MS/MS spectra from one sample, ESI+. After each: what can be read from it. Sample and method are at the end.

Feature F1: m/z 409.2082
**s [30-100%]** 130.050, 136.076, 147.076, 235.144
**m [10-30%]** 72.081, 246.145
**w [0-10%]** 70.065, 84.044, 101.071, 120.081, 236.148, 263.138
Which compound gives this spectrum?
Likely formula C19H28N4O6 ([M+H]+, ion C19H29N4O6+). Observed at 2.2 min.
Possible structures for C19H28N4O6 [M+H]+ (probability): Tyr-Val-Gln, CC(C)C(NC(=O)C(N)Cc1ccc(O)cc1)C(=O)NC(CCC(N)=O)C(=O)O (45%); other (55%)
Annotated peaks: 246.145 = C10H20N3O4+; 235.144 = C13H19N2O2+; 147.076 = C5H11N2O3+; 136.076 = C8H10NO+; 130.050 = C5H8NO3+; 120.081 = C8H10N+; 101.071 = C4H9N2O+; 84.044 = C4H6NO+; 72.081 = C4H10N+; 70.065 = C4H8N+

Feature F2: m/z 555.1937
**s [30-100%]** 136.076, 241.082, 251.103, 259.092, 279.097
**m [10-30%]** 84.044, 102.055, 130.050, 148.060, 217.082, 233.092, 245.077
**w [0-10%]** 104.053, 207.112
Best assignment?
Likely formula C23H30N4O12 ([M+H]+, ion C23H31N4O12+). Likely class: Polypeptides. Observed at 2.1 min.
Possible structures for C23H30N4O12 [M+H]+ (probability): NC(Cc1ccc(O)cc1)C(=O)NC(CC(=O)O)C(=O)NC(CCC(=O)O)C(=O)NC(CCC(=O)O)C(=O)O (in silico) (18%); other (82%)
Annotated peaks: 279.097 = C13H15N2O5+; 259.092 = C10H15N2O6+; 251.103 = C12H15N2O4+; 245.077 = C9H13N2O6+; 241.082 = C10H13N2O5+; 233.092 = C12H13N2O3+; 217.082 = C8H13N2O5+; 207.112 = C11H15N2O2+; 148.060 = C5H10NO4+; 136.076 = C8H10NO+; 130.050 = C5H8NO3+; 102.055 = C4H8NO2+; 84.044 = C4H6NO+

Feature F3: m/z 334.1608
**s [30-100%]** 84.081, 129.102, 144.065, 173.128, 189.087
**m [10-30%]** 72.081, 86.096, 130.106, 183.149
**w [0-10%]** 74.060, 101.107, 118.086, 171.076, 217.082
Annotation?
Likely formula C13H23N3O7 ([M+H]+, ion C13H24N3O7+). Observed at 1.9 min.
Possible structures for C13H23N3O7 [M+H]+ (probability): Asp-Thr-Val, CC(C)C(NC(=O)C(NC(=O)C(N)CC(=O)O)C(C)O)C(=O)O (6%); Thr-Asp-Val, CC(C)C(NC(=O)C(CC(=O)O)NC(=O)C(N)C(C)O)C(=O)O (5%); Ser-Glu-Val, CC(C)C(NC(=O)C(CCC(=O)O)NC(=O)C(N)CO)C(=O)O (4%); other (85%)
Annotated peaks: 217.082 = C8H13N2O5+; 189.087 = C7H13N2O4+; 183.149 = C10H19N2O+; 173.128 = C8H17N2O2+; 171.076 = C7H11N2O3+; 144.065 = C6H10NO3+; 129.102 = C6H13N2O+; 118.086 = C5H12NO2+; 101.107 = C5H13N2+; 86.096 = C5H12N+; 84.081 = C5H10N+; 74.060 = C3H8NO+; 72.081 = C4H10N+

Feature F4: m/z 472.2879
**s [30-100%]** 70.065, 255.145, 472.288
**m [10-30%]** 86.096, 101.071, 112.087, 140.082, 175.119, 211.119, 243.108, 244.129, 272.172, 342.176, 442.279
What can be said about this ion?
Likely formula C20H37N7O6 ([M+H]+, ion C20H38N7O6+). Likely class: Polypeptides. Observed at 2.0 min.
Possible structures for C20H37N7O6 [M+H]+ (probability): CCC(C)C(N)C(=O)NC(CO)C(=O)N1CCCC1C(=O)NC(CCCNC(=N)N)C(=O)O (in silico) (6%); CC(C)CC(N)C(=O)NC(CO)C(=O)N1CCCC1C(=O)NC(CCCNC(=N)N)C(=O)O (in silico) (4%); other (90%)
Annotated peaks: 472.288 = C20H38N7O6+ precursor; 442.279 = C19H36N7O5+ (loss of CH2O); 342.176 = C14H24N5O5+; 272.172 = C11H22N5O3+; 255.145 = C11H19N4O3+; 244.129 = C10H18N3O4+; 243.108 = C9H15N4O4+; 211.119 = C9H15N4O2+; 175.119 = C6H15N4O2+; 140.082 = C6H10N3O+; 112.087 = C5H10N3+; 101.071 = C4H9N2O+; 86.096 = C5H12N+; 70.065 = C4H8N+

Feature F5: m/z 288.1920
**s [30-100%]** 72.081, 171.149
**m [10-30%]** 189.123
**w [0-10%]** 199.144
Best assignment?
Likely formula C13H25N3O4 ([M+H]+, ion C13H26N3O4+). Likely class: Polypeptides. Observed at 2.1 min.
Possible structures for C13H25N3O4 [M+H]+ (probability): Val-Val-Ala, CC(NC(=O)C(NC(=O)C(N)C(C)C)C(C)C)C(=O)O (27%); Val-Ala-Val, CC(NC(=O)C(N)C(C)C)C(=O)NC(C(=O)O)C(C)C (7%); other (66%)
Annotated peaks: 199.144 = C10H19N2O2+ (loss of C3H7NO2); 189.123 = C8H17N2O3+ (loss of C5H9NO); 171.149 = C9H19N2O+; 72.081 = C4H10N+

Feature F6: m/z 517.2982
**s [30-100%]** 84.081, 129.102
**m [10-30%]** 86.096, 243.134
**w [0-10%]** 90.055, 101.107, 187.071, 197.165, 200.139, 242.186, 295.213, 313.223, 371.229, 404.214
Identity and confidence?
Likely formula C22H40N6O8 ([M+H]+, ion C22H41N6O8+). Observed at 1.9 min.
Annotated peaks: 404.214 = C16H30N5O7+; 371.229 = C17H31N4O5+; 313.223 = C15H29N4O3+; 295.213 = C15H27N4O2+; 243.134 = C11H19N2O4+; 242.186 = C12H24N3O2+; 200.139 = C9H18N3O2+; 197.165 = C11H21N2O+; 187.071 = C7H11N2O4+; 129.102 = C6H13N2O+; 101.107 = C5H13N2+; 90.055 = C3H8NO2+; 86.096 = C5H12N+; 84.081 = C5H10N+

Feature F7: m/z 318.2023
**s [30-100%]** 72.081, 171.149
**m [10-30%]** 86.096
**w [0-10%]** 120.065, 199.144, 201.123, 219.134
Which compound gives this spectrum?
Likely formula C14H27N3O5 ([M+H]+, ion C14H28N3O5+). Observed at 2.1 min.
Annotated peaks: 219.134 = C9H19N2O4+ (loss of C5H9NO); 201.123 = C9H17N2O3+; 199.144 = C10H19N2O2+; 171.149 = C9H19N2O+; 86.096 = C5H12N+; 72.081 = C4H10N+

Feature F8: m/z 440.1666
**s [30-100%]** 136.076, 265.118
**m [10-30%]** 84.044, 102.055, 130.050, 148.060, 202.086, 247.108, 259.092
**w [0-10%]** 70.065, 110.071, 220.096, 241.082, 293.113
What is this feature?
Likely formula C19H25N3O9 ([M+H]+, ion C19H26N3O9+). Observed at 1.9 min.
Possible structures for C19H25N3O9 [M+H]+ (probability): Tyr-Glu-Glu, NC(Cc1ccc(O)cc1)C(=O)NC(CCC(=O)O)C(=O)NC(CCC(=O)O)C(=O)O (46%); other (54%)
Annotated peaks: 293.113 = C14H17N2O5+; 265.118 = C13H17N2O4+; 259.092 = C10H15N2O6+; 247.108 = C13H15N2O3+; 241.082 = C10H13N2O5+; 202.086 = C12H12NO2+; 148.060 = C5H10NO4+; 136.076 = C8H10NO+; 130.050 = C5H8NO3+; 110.071 = C5H8N3+; 102.055 = C4H8NO2+; 84.044 = C4H6NO+; 70.065 = C4H8N+

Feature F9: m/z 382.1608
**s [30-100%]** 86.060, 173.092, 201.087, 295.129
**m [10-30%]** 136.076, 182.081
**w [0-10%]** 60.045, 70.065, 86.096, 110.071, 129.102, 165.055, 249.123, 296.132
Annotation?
Likely formula C17H23N3O7 ([M+H]+, ion C17H24N3O7+). Likely class: Carboxylic acids and derivatives. Observed at 2.0 min.
Possible structures for C17H23N3O7 [M+H]+ (probability): NC(CO)C(=O)N1CC(O)CC1C(=O)NC(Cc1ccc(O)cc1)C(=O)O (in silico) (21%); other (79%)
Annotated peaks: 295.129 = C14H19N2O5+ (loss of C3H5NO2); 249.123 = C13H17N2O3+; 201.087 = C8H13N2O4+; 182.081 = C9H12NO3+; 173.092 = C7H13N2O3+; 165.055 = C9H9O3+; 136.076 = C8H10NO+; 110.071 = C5H8N3+; 86.060 = C4H8NO+; 70.065 = C4H8N+; 60.045 = C2H6NO+

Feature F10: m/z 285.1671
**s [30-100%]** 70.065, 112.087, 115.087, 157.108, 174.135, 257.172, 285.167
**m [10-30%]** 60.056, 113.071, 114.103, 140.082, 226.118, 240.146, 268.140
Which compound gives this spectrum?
Formula only (level 4): ion C11H21N6O3+; adduct uncertain. Observed at 2.0 min.
Annotated peaks: 285.167 = C11H21N6O3+ precursor; 268.140 = C11H18N5O3+ (loss of NH3); 257.172 = C10H21N6O2+ (loss of CO); 240.146 = C10H18N5O2+ (loss of CH3NO); 226.118 = C10H16N3O3+ (loss of CH5N3); 174.135 = C6H16N5O+; 157.108 = C6H13N4O+; 140.082 = C6H10N3O+; 115.087 = C5H11N2O+; 114.103 = C5H12N3+; 113.071 = C5H9N2O+; 112.087 = C5H10N3+; 70.065 = C4H8N+

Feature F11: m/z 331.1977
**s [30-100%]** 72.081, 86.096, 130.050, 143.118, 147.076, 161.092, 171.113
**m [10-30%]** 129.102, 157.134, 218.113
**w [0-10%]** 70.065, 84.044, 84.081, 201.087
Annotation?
Likely formula C14H26N4O5 ([M+H]+, ion C14H27N4O5+). Observed at 1.9 min.
Annotated peaks: 218.113 = C8H16N3O4+; 201.087 = C8H13N2O4+; 171.113 = C8H15N2O2+; 161.092 = C6H13N2O3+; 157.134 = C8H17N2O+; 147.076 = C5H11N2O3+; 143.118 = C7H15N2O+; 130.050 = C5H8NO3+; 129.102 = C6H13N2O+; 86.096 = C5H12N+; 84.081 = C5H10N+; 84.044 = C4H6NO+; 72.081 = C4H10N+; 70.065 = C4H8N+

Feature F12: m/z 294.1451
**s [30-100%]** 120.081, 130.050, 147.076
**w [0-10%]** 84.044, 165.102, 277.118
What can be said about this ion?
[M+H]+ of C14H19N3O4. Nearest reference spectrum Phe-Gln, NC(=O)CCC(NC(=O)C(N)Cc1ccccc1)C(=O)O; the fit is partial, so an isomer is as likely. Compound class: Organic acids and derivatives / Carboxylic acids and derivatives. Observed at 2.1 min.
Annotated peaks: 277.118 = C14H17N2O4+ (loss of NH3); 165.102 = C9H13N2O+; 147.076 = C5H11N2O3+; 130.050 = C5H8NO3+; 120.081 = C8H10N+; 84.044 = C4H6NO+

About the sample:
Organism listed for the study: Mammalia
Acquired on: Q Exactive
Run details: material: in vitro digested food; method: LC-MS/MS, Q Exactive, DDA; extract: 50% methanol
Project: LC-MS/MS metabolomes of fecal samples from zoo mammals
